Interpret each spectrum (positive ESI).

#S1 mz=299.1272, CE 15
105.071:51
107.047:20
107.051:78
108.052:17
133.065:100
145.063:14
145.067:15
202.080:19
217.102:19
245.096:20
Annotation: Peaks explained: 133.065 C9H9O+, 107.051 C7H7O+. The ion is C18H19O4+. (p = 0.92). tR 329 s.
Structure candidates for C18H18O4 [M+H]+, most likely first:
  0.22 Enterolactone, O=C1OCC(Cc2cccc(O)c2)C1Cc1cccc(O)c1
  0.78 other

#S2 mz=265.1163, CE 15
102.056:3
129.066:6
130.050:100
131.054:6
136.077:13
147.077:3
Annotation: Fragments: 136.077 C8H10NO+, 130.050 C5H8NO3+, 129.066 C5H9N2O2+. Phenylacetylglutamine, NC(=O)CCC(NC(=O)Cc1ccccc1)C(=O)O; C13H16N2O4, [M+H]+. No standard was run. Class: Carboxylic acids and derivatives. (p = 0.93). tR 140 s.
Structure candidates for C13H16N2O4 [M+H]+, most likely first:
  0.93 Phenylacetylglutamine, NC(=O)CCC(NC(=O)Cc1ccccc1)C(=O)O
  0.07 other

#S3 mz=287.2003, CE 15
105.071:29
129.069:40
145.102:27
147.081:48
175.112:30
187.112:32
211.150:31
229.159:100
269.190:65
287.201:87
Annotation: The ion is C19H27O2+. (p = 0.99). tR 394 s.

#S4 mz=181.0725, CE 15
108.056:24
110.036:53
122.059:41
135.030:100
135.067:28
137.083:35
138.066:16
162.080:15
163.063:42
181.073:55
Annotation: Assigned ions: 163.063 C7H7N4O+, 135.030 C5H3N4O+, 110.036 C4H4N3O+. Likely formula C7H8N4O2 ([M+H]+, ion C7H9N4O2+). (p = 0.94). tR 112 s.
Structure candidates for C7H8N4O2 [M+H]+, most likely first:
  0.15 Theobromine, Cn1cnc2c1c(=O)[nH]c(=O)n2C
  0.03 Theophylline, Cn1c(=O)c2[nH]cnc2n(C)c1=O
  0.82 other

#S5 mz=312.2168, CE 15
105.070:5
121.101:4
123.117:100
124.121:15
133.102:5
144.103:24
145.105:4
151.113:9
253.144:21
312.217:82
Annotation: The ion is C17H30NO4+. (p = 0.93). tR 369 s.
Structure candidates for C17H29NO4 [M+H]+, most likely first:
  0.23 CC(C)=CCCC(C)=CC(=O)OC(CC(=O)[O-])C[N+](C)(C)C
  0.77 other

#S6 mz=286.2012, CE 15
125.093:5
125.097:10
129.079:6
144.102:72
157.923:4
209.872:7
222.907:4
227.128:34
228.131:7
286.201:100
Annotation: Fragments: 227.128 C12H19O4+, 144.102 C7H14NO2+, 125.097 C8H13O+. The ion is C15H28NO4+. Class: Fatty Acyls. (p = 0.99). tR 324 s.

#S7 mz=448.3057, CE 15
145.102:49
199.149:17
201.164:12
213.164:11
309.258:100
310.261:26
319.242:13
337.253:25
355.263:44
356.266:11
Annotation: Main product ions: 355.263 C24H35O2+, 309.258 C23H33+, 145.102 C11H13+. The ion is C26H42NO5+. Class: Steroids and steroid derivatives. (p = 1.00). tR 438 s.

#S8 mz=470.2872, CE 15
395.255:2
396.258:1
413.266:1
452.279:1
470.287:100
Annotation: Likely formula C26H41NO5 ([M+Na]+, ion C26H41NNaO5+). Class: Steroids and steroid derivatives. (p = 0.94). tR 439 s.
Structure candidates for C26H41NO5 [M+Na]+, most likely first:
  0.13 CC(CCC(=O)NCC(=O)O)C1CCC2C3CCC4CC(=O)CCC4(C)C3CC(O)C12C (in silico)
  0.03 7-oxo-glycolithocholate, CC(CCC(=O)NCC(=O)O)C1CCC2C3C(=O)CC4CC(O)CCC4(C)C3CCC12C
  0.84 other

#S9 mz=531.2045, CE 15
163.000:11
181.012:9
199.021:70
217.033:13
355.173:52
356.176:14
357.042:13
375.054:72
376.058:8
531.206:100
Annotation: Assigned ions: 375.054 C12H16NaO12+, 357.042 C12H14NaO11+, 199.021 C6H8NaO6+, 163.000 C6H4NaO4+. Likely formula C22H36O13 ([M+Na]+, ion C22H36NaO13+). (p = 0.97). tR 370 s.

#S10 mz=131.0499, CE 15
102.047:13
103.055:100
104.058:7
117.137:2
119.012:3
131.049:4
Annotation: The ion is C9H7O+. (p = 0.99). tR 236 s.
Structure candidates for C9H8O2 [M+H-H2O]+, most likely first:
  0.20 Cinnamic acid, O=C(O)C=Cc1ccccc1
  0.80 other

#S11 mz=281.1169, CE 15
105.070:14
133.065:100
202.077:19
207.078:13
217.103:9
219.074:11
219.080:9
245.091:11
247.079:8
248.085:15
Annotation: The ion is C18H17O3+. (p = 0.99). tR 328 s.

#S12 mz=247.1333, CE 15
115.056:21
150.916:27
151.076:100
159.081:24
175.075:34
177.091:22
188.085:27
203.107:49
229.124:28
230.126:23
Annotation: The ion is C15H19O3+. (p = 0.98). tR 334 s.
Structure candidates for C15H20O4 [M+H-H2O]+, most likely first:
  0.15 Gamma-CEHC, Cc1c(O)cc2c(c1C)OC(C)(CCC(=O)O)CC2
  0.06 C=C1C(=O)OC2CC3(C)OC3CCC(C)=CC(O)C12
  0.79 other

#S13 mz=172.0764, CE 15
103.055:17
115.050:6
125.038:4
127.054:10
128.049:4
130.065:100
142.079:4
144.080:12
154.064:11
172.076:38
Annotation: Best ion formula, uncertain: C11H10NO+. (p = 0.81). tR 230 s.

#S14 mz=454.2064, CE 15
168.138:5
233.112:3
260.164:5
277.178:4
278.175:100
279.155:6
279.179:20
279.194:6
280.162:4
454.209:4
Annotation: Assigned ions: 279.194 C17H27O3+, 278.175 C16H24NO3+, 260.164 C16H22NO2+, 168.138 C10H18NO+. Likely formula C22H31NO9 ([M+H]+, ion C22H32NO9+). Class: Organooxygen compounds. (p = 0.92). tR 357 s.
Structure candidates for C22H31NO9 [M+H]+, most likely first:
  0.08 O=C(O)C1OC(Oc2cc(CCCCC(=O)N3CCCCC3)ccc2O)C(O)C(O)C1O (in silico)
  0.08 O=C(O)C1OC(Oc2ccc(CCCCC(=O)N3CCCCC3)cc2O)C(O)C(O)C1O (in silico)
  0.84 other

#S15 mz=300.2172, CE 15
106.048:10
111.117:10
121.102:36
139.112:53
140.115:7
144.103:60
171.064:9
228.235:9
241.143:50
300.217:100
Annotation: Main product ions: 241.143 C13H21O4+, 144.103 C7H14NO2+, 139.112 C9H15O+, 121.102 C9H13+. The ion is C16H30NO4+. Class: Fatty Acyls. (p = 1.00). tR 376 s.

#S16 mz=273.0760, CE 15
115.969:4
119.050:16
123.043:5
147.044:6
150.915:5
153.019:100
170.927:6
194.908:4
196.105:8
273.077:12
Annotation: The ion is C15H13O5+. (p = 1.00). tR 245 s.
Structure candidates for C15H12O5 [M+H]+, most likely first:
  0.06 naringenin, O=C1CC(c2ccc(O)cc2)Oc2cc(O)cc(O)c21
  0.05 Naringenin chalcone, O=C(C=Cc1ccc(O)cc1)c1c(O)cc(O)cc1O
  0.89 other

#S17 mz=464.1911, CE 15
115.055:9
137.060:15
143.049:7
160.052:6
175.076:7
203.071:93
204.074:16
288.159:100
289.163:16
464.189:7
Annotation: Likely formula C23H29NO9 ([M+H]+, ion C23H30NO9+). Class: Organooxygen compounds. (p = 0.96). tR 373 s.
Structure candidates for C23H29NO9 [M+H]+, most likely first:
  0.21 COc1cc(C=CC=CC(=O)N2CCCCC2)ccc1OC1OC(C(=O)O)C(O)C(O)C1O (in silico)
  0.03 COc1ccc(C=CC=CC(=O)N2CCCCC2)cc1OC1OC(C(=O)O)C(O)C(O)C1O (in silico)
  0.76 other

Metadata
MS platform: Waters SYNAPT G2-S
